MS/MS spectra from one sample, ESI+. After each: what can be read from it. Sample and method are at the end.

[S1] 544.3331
87.044 | 8 <C4H7O2+>
89.060 | 13 <C4H9O2+>
99.044 | 6 <C5H7O2+>
103.039 | 41 <C4H7O3+>
107.086 | 2
117.055 | 2
125.096 | 3
131.070 | 3
133.086 | 10 <C6H13O3+>
147.065 | 4 <C6H11O4+>
155.107 | 3
169.123 | 100 <C10H17O2+>
177.113 | 3
181.123 | 2
191.092 | 2
235.117 | 2
385.207 | 2
C24H50NO12+; most likely C24H46O12 as [M+NH4]+. No structure assigned. Class: Carboxylic acids and derivatives. Confidence 0.99. Elutes at 6.9 min.

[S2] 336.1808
121.065 | 2
135.080 | 5 <C9H11O+>
147.080 | 3
157.101 | 3
167.070 | 3
181.101 | 3
185.133 | 3
195.117 | 3
199.112 | 10 <C14H15O+>
201.091 | 3
211.113 | 3
213.128 | 13 <C15H17O+>
223.113 | 3
227.143 | 6 <C16H19O+>
237.128 | 3
239.143 | 7 <C17H19O+ (loss of CH7NO4)>
241.123 | 27 <C16H17O2+ (loss of C2H9NO3)>
255.138 | 38 <C17H19O2+ (loss of CH7NO3)>
257.154 | 7 <C17H21O2+ (loss of CH5NO3)>
259.097 | 8 <C15H15O4+ (loss of C3H11NO)>
259.133 | 18 <C16H19O3+ (loss of C2H7NO2)>
273.149 | 13 <C17H21O3+ (loss of CH5NO2)>
283.133 | 16 <C18H19O3+ (loss of 2 H2O + NH3)>
301.144 | 100 <C18H21O4+ (loss of H2O + NH3)>
301.178 | 5
318.174 | 3
319.155 | 99 <C18H23O5+ (loss of NH3)>
336.183 | 8 <precursor>
C18H26NO5+; most likely C18H22O5 as [M+NH4]+. No structure assigned. Confidence 0.99. Elutes at 6.9 min.

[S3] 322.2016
93.070 | 2 <C7H9+>
95.086 | 1 <C7H11+>
107.086 | 1 <C8H11+>
109.065 | 2 <C7H9O+>
111.081 | 1 <C7H11O+>
121.065 | 13 <C8H9O+>
124.076 | 9 <C7H10NO+>
138.091 | 4 <C8H12NO+>
164.107 | 2 <C10H14NO+>
168.102 | 2 <C9H14NO2+>
192.138 | 3 <C12H18NO+>
208.133 | 2 <C12H18NO2+>
220.133 | 6 <C13H18NO2+>
222.149 | 2 <C13H20NO2+>
238.144 | 3 <C13H20NO3+ (loss of C5H8O)>
248.164 | 1 <C15H22NO2+ (loss of C3H6O2)>
259.134 | 2 <C16H19O3+ (loss of C2H9NO)>
259.169 | 2 <C17H23O2+ (loss of CH5NO2)>
269.154 | 2 <C18H21O2+ (loss of 2 H2O + NH3)>
278.175 | 1 <C16H24NO3+ (loss of C2H4O)>
286.180 | 5 <C18H24NO2+ (loss of 2 H2O)>
287.128 | 2
287.164 | 4 <C18H23O3+ (loss of H2O + NH3)>
304.160 | 1
304.191 | 26 <C18H26NO3+ (loss of H2O)>
305.139 | 4
305.175 | 4 <C18H25O4+ (loss of NH3)>
322.202 | 100 <precursor>
Composition C18H28NO4+; not identified further. Confidence 1.00. Elutes at 6.9 min.

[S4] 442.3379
81.070 | 4 <C6H9+>
83.086 | 12 <C6H11+>
89.060 | 13 <C4H9O2+>
95.049 | 4
97.065 | 4 <C6H9O+>
99.044 | 14 <C5H7O2+>
99.081 | 6 <C6H11O+>
107.086 | 5 <C8H11+>
109.101 | 4
111.080 | 11 <C7H11O+>
115.075 | 12 <C6H11O2+>
117.091 | 100 <C6H13O2+>
119.086 | 4 <C9H11+>
133.086 | 7 <C6H13O3+>
143.107 | 27 <C8H15O2+>
155.107 | 10 <C9H15O2+>
175.133 | 44 <C9H19O3+>
233.175 | 13 <C12H25O4+>
251.186 | 6 <C12H27O5+>
343.191 | 4
361.163 | 4
371.186 | 4
379.175 | 4
389.199 | 7
407.160 | 8
407.217 | 7
425.175 | 5
425.311 | 13 <C21H45O8+ (loss of NH3)>
C21H48NO8+; most likely C21H44O8 as [M+NH4]+. No structure assigned. Class: Organooxygen compounds. Confidence 0.93. Elutes at 6.9 min.

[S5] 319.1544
93.070 | 20 <C7H9+>
95.049 | 20 <C6H7O+>
107.086 | 23 <C8H11+>
109.065 | 19 <C7H9O+>
109.101 | 21 <C8H13+>
119.086 | 26 <C9H11+>
121.065 | 100 <C8H9O+>
125.096 | 23 <C8H13O+>
133.101 | 19 <C10H13+>
135.080 | 21 <C9H11O+>
147.081 | 51 <C10H11O+>
155.070 | 26 <C8H11O3+>
161.096 | 18 <C11H13O+>
173.096 | 23 <C12H13O+>
185.133 | 21 <C14H17+>
199.112 | 20 <C14H15O+>
213.128 | 25 <C15H17O+>
227.143 | 28 <C16H19O+ (loss of C2H4O4)>
241.122 | 19 <C16H17O2+ (loss of C2H6O3)>
241.159 | 20 <C17H21O+ (loss of CH2O4)>
255.138 | 31 <C17H19O2+ (loss of CH2O2 + H2O)>
259.133 | 27 <C16H19O3+ (loss of C2H4O2)>
273.149 | 26 <C17H21O3+ (loss of CH2O2)>
283.134 | 20 <C18H19O3+ (loss of 2 H2O)>
283.169 | 18
301.144 | 62 <C18H21O4+ (loss of H2O)>
301.180 | 30
319.154 | 100 <precursor>
Composition C18H23O5+; not identified further. Confidence 1.00. Elutes at 6.9 min.

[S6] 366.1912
107.086 | 9 <C8H11+>
119.086 | 11 <C9H11+>
145.101 | 10 <C11H13+>
157.102 | 10 <C12H13+>
171.117 | 9 <C13H15+>
175.112 | 9 <C12H15O+>
177.091 | 13 <C11H13O2+>
197.133 | 9 <C15H17+>
229.123 | 10 <C15H17O2+>
243.138 | 14 <C16H19O2+>
257.154 | 21 <C17H21O2+>
261.149 | 8 <C16H21O3+>
267.139 | 10
271.133 | 11 <C17H19O3+ (loss of C2H9NO3)>
271.169 | 10 <C18H23O2+ (loss of CH5NO4)>
285.148 | 34 <C18H21O3+ (loss of CH7NO3)>
285.185 | 16
287.164 | 9 <C18H23O3+ (loss of CH5NO3)>
289.143 | 13 <C17H21O4+ (loss of C2H7NO2)>
303.159 | 46 <C18H23O4+ (loss of CH5NO2)>
303.195 | 11
313.143 | 23 <C19H21O4+ (loss of 2 H2O + NH3)>
313.180 | 32
331.154 | 79 <C19H23O5+ (loss of H2O + NH3)>
331.191 | 54
349.165 | 100 <C19H25O6+ (loss of NH3)>
349.202 | 21
366.192 | 21 <precursor>
C19H28NO6+; most likely C19H24O6 as [M+NH4]+. No structure assigned. Confidence 0.97. Elutes at 6.9 min.

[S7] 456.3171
81.070 | 3
87.044 | 3
89.060 | 54 <C4H9O2+>
93.070 | 4
95.086 | 3
97.065 | 3
99.044 | 8 <C5H7O2+>
107.086 | 3
121.101 | 6
131.071 | 2
133.086 | 33 <C6H13O3+>
139.112 | 8 <C9H15O+>
171.066 | 2
177.113 | 12 <C8H17O4+>
183.138 | 100 <C11H19O2+>
283.176 | 24 <C12H27O7+>
375.180 | 3
403.165 | 2
403.220 | 2
421.182 | 5
421.276 | 6
439.198 | 2
C21H46NO9+; most likely C21H42O9 as [M+NH4]+. No structure assigned. Class: Fatty Acyls. Confidence 0.96. Elutes at 6.9 min.

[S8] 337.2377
93.070 | 5 <C7H9+>
95.086 | 5 <C7H11+>
107.086 | 7 <C8H11+>
109.065 | 6 <C7H9O+>
109.101 | 6 <C8H13+>
119.086 | 6 <C9H11+>
121.065 | 6 <C8H9O+>
121.101 | 5
125.060 | 5 <C7H9O2+>
133.101 | 5 <C10H13+>
151.076 | 5 <C9H11O2+>
157.101 | 5 <C12H13+>
159.117 | 5 <C12H15+>
161.096 | 6 <C11H13O+>
171.117 | 5 <C13H15+>
231.139 | 6
245.155 | 5
259.133 | 6
273.149 | 10
291.160 | 7
301.144 | 7
301.180 | 7
302.147 | 6
319.154 | 15
319.190 | 10
319.227 | 24 <C20H31O3+ (loss of H2O)>
320.157 | 12
337.238 | 100 <precursor>
Composition C20H33O4+; not identified further. Confidence 0.99. Elutes at 6.9 min.

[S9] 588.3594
87.044 | 9 <C4H7O2+>
89.060 | 18 <C4H9O2+>
99.044 | 8 <C5H7O2+>
103.039 | 48 <C4H7O3+>
103.075 | 2
107.086 | 2
117.055 | 12 <C5H9O3+>
125.096 | 3
131.070 | 4 <C6H11O3+>
133.086 | 14 <C6H13O3+>
147.065 | 4 <C6H11O4+>
155.107 | 15 <C9H15O2+>
169.123 | 100 <C10H17O2+>
177.112 | 3
191.092 | 2
235.118 | 3
252.102 | 4 <C16H14NO2+>
429.234 | 2
C26H54NO13+; most likely C26H50O13 as [M+NH4]+. No structure assigned. Confidence 0.96. Elutes at 6.9 min.

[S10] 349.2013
93.070 | 27 <C7H9+>
95.086 | 28 <C7H11+>
107.086 | 37 <C8H11+>
109.065 | 32 <C7H9O+>
119.086 | 33 <C9H11+>
121.101 | 28
123.081 | 28 <C8H11O+>
133.101 | 31 <C10H13+>
135.080 | 32 <C9H11O+>
149.096 | 27 <C10H13O+>
151.076 | 38 <C9H11O2+>
157.102 | 28 <C12H13+>
159.117 | 33 <C12H15+>
161.096 | 33 <C11H13O+>
177.091 | 27 <C11H13O2+>
229.122 | 27 <C15H17O2+>
243.138 | 34 <C16H19O2+>
257.154 | 27 <C17H21O2+ (loss of C3H8O3)>
271.170 | 33 <C18H23O2+ (loss of C2H6O3)>
285.149 | 44 <C18H21O3+ (loss of C2H8O2)>
285.185 | 39 <C19H25O2+ (loss of CH2O2 + H2O)>
289.180 | 37 <C18H25O3+ (loss of C2H4O2)>
303.159 | 35 <C18H23O4+ (loss of C2H6O)>
313.144 | 33
313.180 | 57 <C20H25O3+ (loss of 2 H2O)>
331.154 | 60
331.191 | 100 <C20H27O4+ (loss of H2O)>
349.201 | 89 <precursor>
Composition C20H29O5+; not identified further. Confidence 1.00. Elutes at 7.0 min.

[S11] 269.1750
83.086 | 9 <C6H11+>
95.086 | 9 <C7H11+>
97.065 | 35 <C6H9O+>
101.060 | 9 <C5H9O2+>
107.086 | 50 <C8H11+>
109.065 | 8 <C7H9O+>
115.075 | 9 <C6H11O2+>
121.101 | 17
125.060 | 21 <C7H9O2+>
125.096 | 28 <C8H13O+>
133.101 | 20 <C10H13+>
135.081 | 12 <C9H11O+>
147.117 | 11 <C11H15+>
149.096 | 20 <C10H13O+>
151.112 | 12 <C10H15O+>
163.112 | 8 <C11H15O+>
167.107 | 83 <C10H15O2+>
173.133 | 10 <C13H17+ (loss of C2H8O4)>
175.112 | 15 <C12H15O+ (loss of C3H10O3)>
191.143 | 17 <C13H19O+ (loss of C2H6O3)>
193.123 | 41 <C12H17O2+ (loss of C3H8O2)>
209.154 | 22 <C13H21O2+ (loss of C2H4O2)>
211.133 | 14 <C12H19O3+ (loss of C3H6O)>
223.990 | 9
233.154 | 22 <C15H21O2+ (loss of 2 H2O)>
239.164 | 10 <C14H23O3+ (loss of CH2O)>
251.165 | 100 <C15H23O3+ (loss of H2O)>
269.176 | 30 <precursor>
Composition C15H25O4+; not identified further. Confidence 1.00. Elutes at 7.0 min.

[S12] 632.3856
87.044 | 11 <C4H7O2+>
89.060 | 20 <C4H9O2+>
99.044 | 9 <C5H7O2+>
103.039 | 49 <C4H7O3+>
107.086 | 3
117.055 | 19 <C5H9O3+>
125.096 | 3
131.070 | 4 <C6H11O3+>
133.086 | 16 <C6H13O3+>
147.065 | 5 <C6H11O4+>
155.107 | 20 <C9H15O2+>
169.123 | 100 <C10H17O2+>
177.112 | 4 <C8H17O4+>
191.092 | 3
220.170 | 2
235.117 | 3
498.359 | 2
578.326 | 4
596.334 | 5
C28H58NO14+; most likely C28H54O14 as [M+NH4]+. No structure assigned. Confidence 0.97. Elutes at 7.0 min.

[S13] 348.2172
91.054 | 10 <C7H7+>
105.070 | 4 <C8H9+>
109.065 | 6 <C7H9O+>
117.070 | 11 <C9H9+>
120.081 | 14 <C8H10N+>
121.065 | 19 <C8H9O+>
121.101 | 4
123.081 | 8 <C8H11O+>
128.062 | 6
129.070 | 6 <C10H9+>
131.086 | 10 <C10H11+>
133.065 | 4 <C9H9O+>
141.070 | 9 <C11H9+>
143.086 | 100 <C11H11+>
145.101 | 20 <C11H13+>
157.101 | 11 <C12H13+>
160.112 | 29 <C11H14N+>
161.096 | 4 <C11H13O+>
174.128 | 9 <C12H16N+>
202.123 | 11 <C13H16NO+>
216.138 | 4
235.148 | 26 <C18H19+>
252.175 | 7 <C18H22N+ (loss of C2H8O4)>
253.159 | 47 <C18H21O+ (loss of C2H9NO3)>
270.185 | 18 <C18H24NO+ (loss of C2H6O3)>
312.196 | 39 <C20H26NO2+ (loss of 2 H2O)>
330.207 | 7 <C20H28NO3+ (loss of H2O)>
331.154 | 4
Composition C20H30NO4+; not identified further. Confidence 1.00. Elutes at 7.0 min.

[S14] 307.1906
85.065 | 11 <C5H9O+>
95.086 | 14 <C7H11+>
99.044 | 14 <C5H7O2+>
107.086 | 18 <C8H11+>
109.065 | 17 <C7H9O+>
109.101 | 17 <C8H13+>
119.086 | 11 <C9H11+>
123.081 | 13 <C8H11O+>
125.096 | 13 <C8H13O+>
141.055 | 16 <C7H9O3+>
145.101 | 16 <C11H13+>
151.076 | 47 <C9H11O2+>
159.117 | 11 <C12H15+>
165.091 | 13 <C10H13O2+>
173.096 | 11 <C12H13O+>
187.112 | 13 <C13H15O+>
189.128 | 21 <C13H17O+>
191.107 | 11 <C12H15O2+>
207.138 | 17 <C13H19O2+>
229.159 | 14 <C16H21O+ (loss of C2H6O3)>
231.138 | 40 <C15H19O2+ (loss of C3H8O2)>
233.117 | 10 <C14H17O3+ (loss of C4H10O)>
243.175 | 11 <C17H23O+ (loss of CH2O2 + H2O)>
249.149 | 25 <C15H21O3+ (loss of C3H6O)>
271.170 | 27 <C18H23O2+ (loss of 2 H2O)>
289.144 | 15
289.180 | 40 <C18H25O3+ (loss of H2O)>
307.191 | 100 <precursor>
Composition C18H27O4+; not identified further. Confidence 0.98. Elutes at 7.1 min.

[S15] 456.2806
83.086 | 4
87.044 | 4 <C4H7O2+>
89.060 | 6 <C4H9O2+>
99.044 | 6 <C5H7O2+>
103.039 | 23 <C4H7O3+>
111.081 | 4
125.096 | 3
131.070 | 4 <C6H11O3+>
133.086 | 5 <C6H13O3+>
143.107 | 11 <C8H15O2+>
147.066 | 2
155.107 | 3
169.123 | 100 <C10H17O2+>
C20H42NO10+; most likely C20H38O10 as [M+NH4]+. No structure assigned. Confidence 0.95. Elutes at 7.1 min.

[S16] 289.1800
83.049 | 6 <C5H7O+>
85.065 | 13 <C5H9O+>
97.065 | 5 <C6H9O+>
135.081 | 11 <C9H11O+>
147.081 | 7 <C10H11O+>
149.096 | 7 <C10H13O+>
159.117 | 6 <C12H15+>
161.096 | 6 <C11H13O+>
163.112 | 7 <C11H15O+>
171.117 | 10 <C13H15+>
173.096 | 7 <C12H13O+>
175.076 | 11 <C11H11O2+>
185.133 | 11 <C14H17+>
187.112 | 13 <C13H15O+>
189.128 | 15 <C13H17O+>
201.128 | 8 <C14H17O+ (loss of C4H8O2)>
203.143 | 7 <C14H19O+ (loss of C4H6O2)>
205.123 | 15 <C13H17O2+ (loss of C5H8O)>
211.148 | 6 <C16H19+ (loss of C2H6O3)>
213.128 | 24 <C15H17O+ (loss of C3H8O2)>
219.138 | 15 <C14H19O2+ (loss of C4H6O)>
229.159 | 25 <C16H21O+ (loss of C2H4O2)>
231.138 | 83 <C15H19O2+ (loss of C3H6O)>
243.174 | 6 <C17H23O+ (loss of CH2O2)>
247.169 | 10 <C16H23O2+ (loss of C2H2O)>
253.159 | 7 <C18H21O+ (loss of 2 H2O)>
271.170 | 37 <C18H23O2+ (loss of H2O)>
289.180 | 100 <precursor>
Composition C18H25O3+; not identified further. Confidence 1.00. Possibly an in-source product of S14. Elutes at 7.1 min.

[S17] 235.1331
83.049 | 2
93.070 | 2
95.086 | 2
105.070 | 2 <C8H9+>
107.086 | 2 <C8H11+>
109.028 | 2
109.065 | 2 <C7H9O+>
119.086 | 2 <C9H11+>
121.101 | 2
123.081 | 4 <C8H11O+>
131.086 | 2
133.101 | 3 <C10H13+>
135.080 | 2
147.117 | 4 <C11H15+ (loss of C3H4O3)>
149.096 | 2
151.076 | 36 <C9H11O2+ (loss of C5H8O)>
157.101 | 2
161.060 | 2
161.096 | 2 <C11H13O+ (loss of C3H6O2)>
171.117 | 2
175.076 | 2
175.112 | 6 <C12H15O+ (loss of C2H4O2)>
177.091 | 55 <C11H13O2+ (loss of C3H6O)>
189.127 | 4 <C13H17O+ (loss of CH2O2)>
193.123 | 6 <C12H17O2+ (loss of C2H2O)>
199.112 | 2
217.123 | 5 <C14H17O2+ (loss of H2O)>
235.133 | 100 <precursor>
C14H19O3+; most likely C14H18O3 as [M+H]+. No structure assigned. Confidence 0.76. Elutes at 7.1 min.

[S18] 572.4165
81.070 | 11 <C6H9+>
89.060 | 15
93.070 | 12 <C7H9+>
95.049 | 11 <C6H7O+>
95.086 | 21 <C7H11+>
97.065 | 12 <C6H9O+>
107.086 | 16 <C8H11+>
109.065 | 15 <C7H9O+>
119.086 | 12 <C9H11+>
121.101 | 17
123.081 | 12 <C8H11O+>
131.086 | 11 <C10H11+>
133.086 | 10
133.102 | 10 <C10H13+>
145.101 | 15 <C11H13+>
147.117 | 10 <C11H15+>
149.096 | 10 <C10H13O+>
156.102 | 19 <C8H14NO2+>
229.160 | 10 <C16H21O+>
238.180 | 11 <C14H24NO2+>
284.222 | 24 <C16H30NO3+>
312.216 | 14 <C17H30NO4+>
357.182 | 12
444.349 | 10 <C28H46NO3+>
518.386 | 25 <C31H52NO5+ (loss of 3 H2O)>
536.395 | 36 <C31H54NO6+ (loss of 2 H2O)>
554.406 | 92 <C31H56NO7+ (loss of H2O)>
572.417 | 100 <precursor>
C31H58NO8+; most likely C31H57NO8 as [M+H]+. No structure assigned. Confidence 0.79. Elutes at 7.1 min.

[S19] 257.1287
120.043 | 2
122.058 | 2
147.117 | 2
169.087 | 2
184.076 | 2
184.112 | 8 <C13H14N+ (loss of C2H3NO2)>
186.114 | 2
187.087 | 3 <C11H11N2O+ (loss of C4H6O)>
197.084 | 6
200.094 | 10 <C12H12N2O+•>
201.103 | 4 <C12H13N2O+ (loss of C3H4O)>
201.139 | 9 <C13H17N2+ (loss of C2O2)>
211.087 | 3 <C13H11N2O+ (loss of C2H6O)>
212.107 | 20 <C14H14NO+ (loss of CH3NO)>
213.066 | 5 <C12H9N2O2+ (loss of C3H8)>
213.101 | 3
214.107 | 6
214.125 | 2
224.094 | 2
227.082 | 5 <C13H11N2O2+ (loss of C2H6)>
228.089 | 35 <C13H12N2O2+•>
229.097 | 33 <C13H13N2O2+ (loss of C2H4)>
229.134 | 62 <C14H17N2O+ (loss of CO)>
239.119 | 6 <C15H15N2O+ (loss of H2O)>
240.102 | 6 <C15H14NO2+ (loss of NH3)>
241.097 | 8 <C14H13N2O2+ (loss of CH4)>
242.105 | 50 <C14H14N2O2+•>
257.129 | 100 <precursor>
Composition C15H17N2O2+; not identified further. Confidence 1.00. Elutes at 7.1 min.

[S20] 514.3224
81.070 | 3
86.097 | 2
87.044 | 14 <C4H7O2+>
89.060 | 28 <C4H9O2+>
93.070 | 3
95.086 | 3
97.065 | 2
99.044 | 8 <C5H7O2+>
103.039 | 60 <C4H7O3+>
103.076 | 3
104.107 | 10
121.101 | 7
131.070 | 5 <C6H11O3+>
133.086 | 24 <C6H13O3+>
139.112 | 7 <C9H15O+>
147.065 | 7 <C6H11O4+>
163.097 | 2
175.097 | 3
177.113 | 5 <C8H17O4+>
183.138 | 100 <C11H19O2+>
184.074 | 9
191.092 | 3
195.138 | 2
207.122 | 4
235.117 | 6 <C10H19O6+>
295.176 | 2
323.169 | 3
341.181 | 15 <C14H29O9+>
C23H48NO11+; most likely C23H44O11 as [M+NH4]+. No structure assigned. Confidence 0.94. Elutes at 7.2 min.

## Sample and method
Source given for the study: Ocean Environmental Samples
Acquired on: Q Exactive
Run details: method: Q Exactive
Project: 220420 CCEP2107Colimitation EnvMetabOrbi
